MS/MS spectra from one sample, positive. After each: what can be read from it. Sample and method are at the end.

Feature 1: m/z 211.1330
149.060,100 "C9H9O2+ (C3H10O lost)"; 105.034,59 "C7H5O+"; 99.044,12 "C5H7O2+"; 150.063,11; 133.101,9 "C10H13+ (C2H6O3 lost)"; 85.065,7 "C5H9O+"; 135.117,7 "C10H15+ (C2H4O3 lost)"; 165.055,6
125.096,6 "C8H13O+ (C4H6O2 lost)"; 95.085,5 "C7H11+"; 107.086,5 "C8H11+"; 106.037,5
Assignment: Composition C12H19O3+; not identified further. (p = 1.00). Observed at 228 s.

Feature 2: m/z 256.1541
163.075,100 "C10H11O2+ (C3H11NO2 lost)"; 105.034,41 "C7H5O+"; 164.079,12; 59.050,5 "C3H7O+"
Assignment: Composition C13H22NO4+; not identified further. Likely class: Benzene and substituted derivatives. (p = 1.00). Observed at 228 s.

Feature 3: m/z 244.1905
226.180,100 "C13H24NO2+ (H2O lost)"; 180.175,30 "C12H22N+ (CH2O2 + H2O lost)"; 227.183,16; 163.148,15 "C12H19+ (CH7NO3 lost)"; 208.170,13 "C13H22NO+ (2 H2O lost)"; 81.070,11 "C6H9+"; 107.086,9 "C8H11+"; 83.086,9 "C6H11+"
95.085,8 "C7H11+"; 121.101,7 "C9H13+"; 181.159,6 "C12H21O+ (CH5NO2 lost)"; 97.101,6 "C7H13+"; 198.186,6 "C12H24NO+ (CH2O2 lost)"; 173.133,5 "C13H17+ (H9NO3 lost)"; 181.178,4; 67.054,4 "C5H7+"
Assignment: Likely formula C13H25NO3 ([M+H]+, ion C13H26NO3+). Likely class: Fatty Acyls. (p = 0.98). Observed at 229 s.
Chance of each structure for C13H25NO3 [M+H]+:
  13-amino-13-oxotridecanoic acid, NC(=O)CCCCCCCCCCCC(=O)O (in silico): 0.21
  other: 0.79

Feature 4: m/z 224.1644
134.097,100 "C9H12N+ (C4H10O2 lost)"; 143.107,74 "C8H15O2+ (C5H7N lost)"; 125.096,43 "C8H13O+ (C5H9NO lost)"; 206.154,25 "C13H20NO+ (H2O lost)"; 107.086,24 "C8H11+"; 188.144,16 "C13H18N+ (2 H2O lost)"; 97.101,12 "C7H13+"; 135.100,10
146.097,9 "C10H12N+ (C3H10O2 lost)"; 71.049,8 "C4H7O+"; 144.110,7; 108.081,5 "C7H10N+"; 85.065,5 "C5H9O+"; 126.100,4; 83.086,4 "C6H11+"
Assignment: Composition C13H22NO2+; not identified further. (p = 1.00). Observed at 230 s.

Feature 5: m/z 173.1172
109.101,100 "C8H13+ (CH2O2 + H2O lost)"; 67.055,93 "C5H7+"; 100.112,52; 150.014,35; 122.019,30; 128.143,27; 95.085,15 "C7H11+ (C2H6O3 lost)"; 132.004,13
173.118,10 "C9H17O3+ precursor"; 81.070,10 "C6H9+ (C3H8O3 lost)"; 146.097,10; 83.086,10 "C6H11+ (C3H6O3 lost)"; 119.086,9 "C9H11+ (3 H2O lost)"; 149.940,8; 105.033,8; 110.105,8
155.106,7 "C9H15O2+ (H2O lost)"; 86.096,7
Assignment: Likely formula C9H16O3 ([M+H]+, ion C9H17O3+). (p = 0.93). Observed at 234 s.

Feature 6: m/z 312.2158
140.107,100 "C8H14NO+"; 312.217,75 "C17H30NO4+ precursor"; 98.096,49 "C6H12N+"; 123.081,23 "C8H11O+"; 122.097,20 "C8H12N+"; 95.086,19 "C7H11+"; 96.081,17 "C6H10N+"; 81.070,16 "C6H9+"
141.091,14 "C8H13O2+"; 109.101,11 "C8H13+"; 141.111,11; 294.205,8; 74.097,8 "C4H12N+"; 277.217,7; 107.086,6 "C8H11+"; 67.055,6 "C5H7+"
99.080,5 "C6H11O+"; 111.081,5 "C7H11O+"
Assignment: Composition C17H30NO4+; not identified further. (p = 0.99). Observed at 234 s.

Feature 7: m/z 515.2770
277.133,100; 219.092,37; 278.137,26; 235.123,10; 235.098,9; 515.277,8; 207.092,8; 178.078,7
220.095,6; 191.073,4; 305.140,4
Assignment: Not annotated. Observed at 235 s.

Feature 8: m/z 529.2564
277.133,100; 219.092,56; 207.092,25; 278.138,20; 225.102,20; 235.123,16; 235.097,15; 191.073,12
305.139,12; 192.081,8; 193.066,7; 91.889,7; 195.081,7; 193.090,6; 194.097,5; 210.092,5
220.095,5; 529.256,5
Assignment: No annotation. Observed at 237 s.
